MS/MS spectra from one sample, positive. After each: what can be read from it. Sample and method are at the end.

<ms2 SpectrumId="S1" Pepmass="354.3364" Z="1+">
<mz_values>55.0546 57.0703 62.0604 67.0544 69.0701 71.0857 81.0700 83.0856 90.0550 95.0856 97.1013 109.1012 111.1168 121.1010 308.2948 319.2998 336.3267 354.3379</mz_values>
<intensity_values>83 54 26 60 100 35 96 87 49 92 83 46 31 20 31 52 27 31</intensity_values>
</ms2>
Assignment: The ion is C22H44NO2+. Estimated probability 1.00. Retention 3.3 min.
Peaks: 55.0546 = C4H7+; 57.0703 = C4H9+; 62.0604 = C2H8NO+; 67.0544 = C5H7+; 69.0701 = C5H9+; 71.0857 = C5H11+; 81.0700 = C6H9+; 83.0856 = C6H11+; 90.0550 = C3H8NO2+; 95.0856 = C7H11+; 97.1013 = C7H13+; 109.1012 = C8H13+; 111.1168 = C8H15+; 121.1010 = C9H13+; 308.2948 = C20H38NO+; 319.2998 = C22H39O+; 336.3267 = C22H42NO+; 354.3379 = precursor

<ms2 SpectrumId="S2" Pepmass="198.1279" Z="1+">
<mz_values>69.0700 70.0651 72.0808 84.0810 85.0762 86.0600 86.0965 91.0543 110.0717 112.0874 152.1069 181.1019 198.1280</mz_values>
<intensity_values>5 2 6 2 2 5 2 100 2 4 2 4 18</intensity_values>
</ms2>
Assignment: The ion is C14H16N+. Class: Benzene and substituted derivatives. Estimated probability 1.00. Retention 3.7 min.
Peaks: 69.0700 = C5H9+; 72.0808 = C4H10N+; 91.0543 = C7H7+; 181.1019 = C14H13+; 198.1280 = precursor

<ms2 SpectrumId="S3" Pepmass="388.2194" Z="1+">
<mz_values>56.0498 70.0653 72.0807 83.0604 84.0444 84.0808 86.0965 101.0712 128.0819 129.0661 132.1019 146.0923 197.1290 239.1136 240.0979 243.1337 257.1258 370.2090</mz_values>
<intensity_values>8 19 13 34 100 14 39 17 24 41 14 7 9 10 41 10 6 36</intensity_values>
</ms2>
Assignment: Likely formula C16H29N5O6 ([M+H]+, ion C16H30N5O6+). Class: Polypeptides. Estimated probability 1.00. Retention 1.7 min.
Peaks: 56.0498 = C3H6N+; 70.0653 = C4H8N+; 72.0807 = C4H10N+; 83.0604 = C4H7N2+; 84.0444 = C4H6NO+; 84.0808 = C5H10N+; 86.0965 = C5H12N+; 101.0712 = C4H9N2O+; 128.0819 = C5H10N3O+; 129.0661 = C5H9N2O2+; 132.1019 = C6H14NO2+; 146.0923 = C5H12N3O2+; 197.1290 = C10H17N2O2+; 239.1136 = C10H15N4O3+; 240.0979 = C10H14N3O4+; 243.1337 = C11H19N2O4+; 370.2090 = C16H28N5O5+
Candidates for C16H29N5O6 [M+H]+, with the chance of each: Gln-Gln-Leu, CC(C)CC(NC(=O)C(CCC(N)=O)NC(=O)C(N)CCC(N)=O)C(=O)O (0.43); Gln-Gln-Ile, CCC(C)C(NC(=O)C(CCC(N)=O)NC(=O)C(N)CCC(N)=O)C(=O)O (0.10); not listed (0.47)

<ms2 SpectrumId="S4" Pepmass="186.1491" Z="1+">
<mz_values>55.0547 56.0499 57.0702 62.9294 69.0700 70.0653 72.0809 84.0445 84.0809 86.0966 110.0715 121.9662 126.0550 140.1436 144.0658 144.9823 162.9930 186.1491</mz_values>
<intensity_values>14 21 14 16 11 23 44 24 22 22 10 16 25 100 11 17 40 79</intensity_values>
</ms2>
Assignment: The ion is C10H20NO2+. Estimated probability 1.00. Retention 5.5 min.
Peaks: 55.0547 = C4H7+; 56.0499 = C3H6N+; 57.0702 = C4H9+; 69.0700 = C5H9+; 70.0653 = C4H8N+; 72.0809 = C4H10N+; 84.0445 = C4H6NO+; 84.0809 = C5H10N+; 86.0966 = C5H12N+; 140.1436 = C9H18N+; 186.1491 = precursor

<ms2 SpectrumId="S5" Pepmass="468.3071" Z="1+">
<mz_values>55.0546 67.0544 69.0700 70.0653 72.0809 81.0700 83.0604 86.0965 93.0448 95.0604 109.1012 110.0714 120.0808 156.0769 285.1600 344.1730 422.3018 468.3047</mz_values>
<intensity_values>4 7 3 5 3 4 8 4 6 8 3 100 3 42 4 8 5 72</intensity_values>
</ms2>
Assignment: Ion formula probably C24H42N3O6+. Class: Carboxylic acids and derivatives. Estimated probability 0.76. Retention 2.5 min.
Peaks: 55.0546 = C4H7+; 67.0544 = C5H7+; 70.0653 = C4H8N+; 81.0700 = C6H9+; 83.0604 = C4H7N2+; 86.0965 = C5H12N+; 93.0448 = C5H5N2+; 95.0604 = C5H7N2+; 110.0714 = C5H8N3+; 156.0769 = C6H10N3O2+; 422.3018 = C23H40N3O4+; 468.3047 = precursor

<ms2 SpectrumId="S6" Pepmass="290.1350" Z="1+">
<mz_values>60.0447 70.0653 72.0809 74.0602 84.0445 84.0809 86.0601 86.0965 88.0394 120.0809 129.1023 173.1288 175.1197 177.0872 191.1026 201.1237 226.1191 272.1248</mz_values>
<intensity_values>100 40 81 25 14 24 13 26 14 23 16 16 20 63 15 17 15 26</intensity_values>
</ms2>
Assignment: Likely formula C11H19N3O6 ([M+H]+, ion C11H20N3O6+). Estimated probability 0.96. Retention 0.6 min.
Peaks: 60.0447 = C2H6NO+; 70.0653 = C4H8N+; 72.0809 = C4H10N+; 74.0602 = C3H8NO+; 84.0445 = C4H6NO+; 84.0809 = C5H10N+; 86.0601 = C4H8NO+; 86.0965 = C5H12N+; 88.0394 = C3H6NO2+; 120.0809 = C8H10N+; 129.1023 = C6H13N2O+; 173.1288 = C8H17N2O2+; 177.0872 = C6H13N2O4+; 191.1026 = C7H15N2O4+; 201.1237 = C9H17N2O3+; 226.1191 = C10H16N3O3+; 272.1248 = C11H18N3O5+
Candidates for C11H19N3O6 [M+H]+, with the chance of each: CC(=O)NC(C)C(=O)NC(CO)C(=O)NC(C)C(=O)O (in silico) (0.22); not listed (0.78)

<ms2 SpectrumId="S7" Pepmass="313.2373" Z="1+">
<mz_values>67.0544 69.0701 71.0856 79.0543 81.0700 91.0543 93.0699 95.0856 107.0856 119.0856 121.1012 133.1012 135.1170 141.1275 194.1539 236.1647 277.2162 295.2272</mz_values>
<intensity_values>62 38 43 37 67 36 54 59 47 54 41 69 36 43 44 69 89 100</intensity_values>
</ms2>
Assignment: The ion is C18H33O4+. Estimated probability 1.00. Retention 2.8 min.
Peaks: 67.0544 = C5H7+; 69.0701 = C5H9+; 71.0856 = C5H11+; 79.0543 = C6H7+; 81.0700 = C6H9+; 91.0543 = C7H7+; 93.0699 = C7H9+; 95.0856 = C7H11+; 107.0856 = C8H11+; 119.0856 = C9H11+; 121.1012 = C9H13+; 133.1012 = C10H13+; 135.1170 = C10H15+; 141.1275 = C9H17O+; 277.2162 = C18H29O2+; 295.2272 = C18H31O3+

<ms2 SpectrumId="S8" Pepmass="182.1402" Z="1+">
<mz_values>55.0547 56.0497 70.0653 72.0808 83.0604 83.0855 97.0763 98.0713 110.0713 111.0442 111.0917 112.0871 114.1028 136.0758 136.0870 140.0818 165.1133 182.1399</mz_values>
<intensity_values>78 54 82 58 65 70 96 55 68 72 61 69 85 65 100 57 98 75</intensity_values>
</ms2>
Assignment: Ion formula probably C8H16N5+. Estimated probability 0.69. Retention 4.8 min.
Peaks: 55.0547 = C4H7+; 56.0497 = C3H6N+; 70.0653 = C4H8N+; 72.0808 = C4H10N+; 83.0604 = C4H7N2+; 97.0763 = C5H9N2+; 98.0713 = C4H8N3+; 110.0713 = C5H8N3+; 111.0917 = C6H11N2+; 112.0871 = C5H10N3+; 114.1028 = C5H12N3+; 136.0870 = C7H10N3+; 165.1133 = C8H13N4+; 182.1399 = precursor

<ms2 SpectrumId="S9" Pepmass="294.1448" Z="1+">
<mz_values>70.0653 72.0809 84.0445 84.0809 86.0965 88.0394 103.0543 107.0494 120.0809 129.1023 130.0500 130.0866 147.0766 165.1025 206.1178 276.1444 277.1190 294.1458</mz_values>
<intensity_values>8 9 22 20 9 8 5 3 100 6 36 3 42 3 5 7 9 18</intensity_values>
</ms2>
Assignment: Tentative: Phe-Gln (C14H19N3O4, [M+H]+), NC(=O)CCC(NC(=O)C(N)Cc1ccccc1)C(=O)O, or a close isomer. Belongs to Organic acids and derivatives > Carboxylic acids and derivatives. Retention 0.6 min.
Peaks: 84.0445 = C4H6NO+; 84.0809 = C5H10N+; 86.0965 = C5H12N+; 120.0809 = C8H10N+; 129.1023 = C6H13N2O+; 130.0500 = C5H8NO3+; 130.0866 = C6H12NO2+; 147.0766 = C5H11N2O3+; 165.1025 = C9H13N2O+; 277.1190 = C14H17N2O4+; 294.1458 = precursor

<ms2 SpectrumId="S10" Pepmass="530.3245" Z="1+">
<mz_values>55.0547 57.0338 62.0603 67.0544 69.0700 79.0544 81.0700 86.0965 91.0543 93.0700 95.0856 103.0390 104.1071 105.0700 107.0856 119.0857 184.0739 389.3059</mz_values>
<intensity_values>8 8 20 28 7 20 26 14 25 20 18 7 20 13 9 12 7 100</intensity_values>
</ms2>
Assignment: The ion is C27H49NO7P+. Class: Glycerophospholipids. Estimated probability 1.00. Retention 3.0 min.
Peaks: 55.0547 = C4H7+; 57.0338 = C3H5O+; 62.0603 = C2H8NO+; 67.0544 = C5H7+; 69.0700 = C5H9+; 79.0544 = C6H7+; 81.0700 = C6H9+; 86.0965 = C5H12N+; 91.0543 = C7H7+; 93.0700 = C7H9+; 95.0856 = C7H11+; 103.0390 = C4H7O3+; 104.1071 = C5H14NO+; 105.0700 = C8H9+; 107.0856 = C8H11+; 119.0857 = C9H11+; 184.0739 = C5H15NO4P+; 389.3059 = C25H41O3+

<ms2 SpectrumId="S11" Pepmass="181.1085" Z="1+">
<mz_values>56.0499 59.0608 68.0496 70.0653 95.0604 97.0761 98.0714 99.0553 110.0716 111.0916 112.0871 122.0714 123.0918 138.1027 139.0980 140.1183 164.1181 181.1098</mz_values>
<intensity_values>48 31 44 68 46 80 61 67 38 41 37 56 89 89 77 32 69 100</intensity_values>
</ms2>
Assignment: Ion formula probably C8H13N4O+. Estimated probability 0.90. Retention 4.6 min.
Peaks: 56.0499 = C3H6N+; 59.0608 = C2H7N2+; 68.0496 = C4H6N+; 70.0653 = C4H8N+; 95.0604 = C5H7N2+; 97.0761 = C5H9N2+; 98.0714 = C4H8N3+; 99.0553 = C4H7N2O+; 110.0716 = C5H8N3+; 111.0916 = C6H11N2+; 112.0871 = C5H10N3+; 122.0714 = C6H8N3+; 123.0918 = C7H11N2+; 138.1027 = C7H12N3+; 139.0980 = C6H11N4+; 181.1098 = precursor

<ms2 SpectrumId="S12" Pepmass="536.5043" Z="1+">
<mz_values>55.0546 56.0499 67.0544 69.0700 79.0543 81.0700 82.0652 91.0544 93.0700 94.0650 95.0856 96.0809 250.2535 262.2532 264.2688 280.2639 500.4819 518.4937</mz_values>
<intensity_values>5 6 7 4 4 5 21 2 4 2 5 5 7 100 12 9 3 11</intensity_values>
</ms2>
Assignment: The ion is C34H66NO3+. Estimated probability 1.00. Retention 3.7 min.
Peaks: 55.0546 = C4H7+; 56.0499 = C3H6N+; 67.0544 = C5H7+; 79.0543 = C6H7+; 81.0700 = C6H9+; 82.0652 = C5H8N+; 93.0700 = C7H9+; 95.0856 = C7H11+; 96.0809 = C6H10N+; 250.2535 = C17H32N+; 262.2532 = C18H32N+; 264.2688 = C18H34N+; 280.2639 = C18H34NO+; 518.4937 = C34H64NO2+

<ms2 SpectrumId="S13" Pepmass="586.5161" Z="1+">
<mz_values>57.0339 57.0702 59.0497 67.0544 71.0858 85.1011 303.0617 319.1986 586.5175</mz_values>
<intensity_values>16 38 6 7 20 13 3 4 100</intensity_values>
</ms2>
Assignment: [M+Na]+ of Cer 36:2;O2, C36H69NO3. This ion alone may not settle the call. Estimated probability 0.91. Retention 4.0 min.
Peaks: 57.0339 = C3H5O+; 57.0702 = C4H9+; 59.0497 = C3H7O+; 67.0544 = C5H7+; 71.0858 = C5H11+; 85.1011 = C6H13+; 586.5175 = precursor

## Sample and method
Instrument: Q Exactive
Preparation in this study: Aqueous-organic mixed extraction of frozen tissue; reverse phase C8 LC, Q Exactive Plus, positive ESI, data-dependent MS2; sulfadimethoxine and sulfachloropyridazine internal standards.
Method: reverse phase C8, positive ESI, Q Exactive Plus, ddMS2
Run type: pooled QC
Title: Mice GIMap Large-Intestine Positive
